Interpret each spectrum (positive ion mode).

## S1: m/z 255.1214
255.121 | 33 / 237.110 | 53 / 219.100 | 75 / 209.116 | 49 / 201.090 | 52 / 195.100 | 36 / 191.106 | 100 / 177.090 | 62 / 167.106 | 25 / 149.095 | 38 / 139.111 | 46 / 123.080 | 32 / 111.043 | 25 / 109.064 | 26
Fragment formulas: 237.110 C13H17O4+, 219.100 C13H15O3+, 209.116 C12H17O3+, 201.090 C13H13O2+, 191.106 C12H15O2+, 177.090 C11H13O2+. Ion C13H19O5+, likely [M+H]+ of C13H18O5; structure open. Estimated probability 0.91. Elutes at 4.2 min.

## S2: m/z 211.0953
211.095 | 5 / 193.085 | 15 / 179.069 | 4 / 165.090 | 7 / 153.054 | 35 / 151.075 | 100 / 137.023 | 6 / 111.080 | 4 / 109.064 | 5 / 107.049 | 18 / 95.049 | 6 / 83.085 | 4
Assigned ions: 193.085 C11H13O3+, 165.090 C10H13O2+, 153.054 C8H9O3+, 151.075 C9H11O2+, 137.023 C7H5O3+, 107.049 C7H7O+. Composition C11H15O4+; not identified further. Estimated probability 1.00. Elutes at 4.3 min.

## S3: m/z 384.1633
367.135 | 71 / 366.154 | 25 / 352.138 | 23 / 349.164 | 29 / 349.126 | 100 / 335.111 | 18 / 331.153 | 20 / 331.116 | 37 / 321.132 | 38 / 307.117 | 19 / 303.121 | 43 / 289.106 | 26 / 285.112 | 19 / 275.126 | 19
Fragment formulas: 349.126 C18H21O7+, 331.116 C18H19O6+, 321.132 C17H21O6+, 303.121 C17H19O5+. Composition C18H26NO8+; not identified further. Estimated probability 1.00. Elutes at 4.3 min.

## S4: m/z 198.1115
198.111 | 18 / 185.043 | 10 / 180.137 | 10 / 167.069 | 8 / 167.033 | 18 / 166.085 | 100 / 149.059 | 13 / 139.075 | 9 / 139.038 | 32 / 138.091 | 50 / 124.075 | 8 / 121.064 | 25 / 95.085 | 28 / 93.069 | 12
Fragments: 166.085 C9H12NO2+, 138.091 C8H12NO+. Composition C10H16NO3+; not identified further. Estimated probability 1.00. Elutes at 4.3 min.

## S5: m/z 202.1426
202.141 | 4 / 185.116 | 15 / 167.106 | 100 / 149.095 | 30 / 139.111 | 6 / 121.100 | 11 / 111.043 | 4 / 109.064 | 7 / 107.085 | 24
Peaks explained: 185.116 C10H17O3+, 167.106 C10H15O2+, 149.095 C10H13O+, 121.100 C9H13+, 109.064 C7H9O+, 107.085 C8H11+. Ion C10H20NO3+, likely [M+NH4]+ of C10H16O3; structure open. Class: Lactones. Estimated probability 0.99. Elutes at 4.3 min.
Ranked candidates for C10H16O3 [M+NH4]+: CC(=O)CCCCC1CCC(=O)O1 (in silico) (17%); CC(=O)CCC1CC(=O)OC1(C)C (3%); 6,6-dimethyl-5-(2-oxopropyl)oxan-2-one, CC(=O)CC1CCC(=O)OC1(C)C (3%); something else (77%)

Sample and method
Listed for the study as a whole: environmental samples, Synechococcus
MS platform: Q Exactive Plus
Preparation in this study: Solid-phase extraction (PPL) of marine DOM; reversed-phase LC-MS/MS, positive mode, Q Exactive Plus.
This injection: method: positive mode MS2, Q Exactive Plus; material: marine dissolved organic matter
Title: DOM Inter-Laboratory-LCMS-2021-Lab030
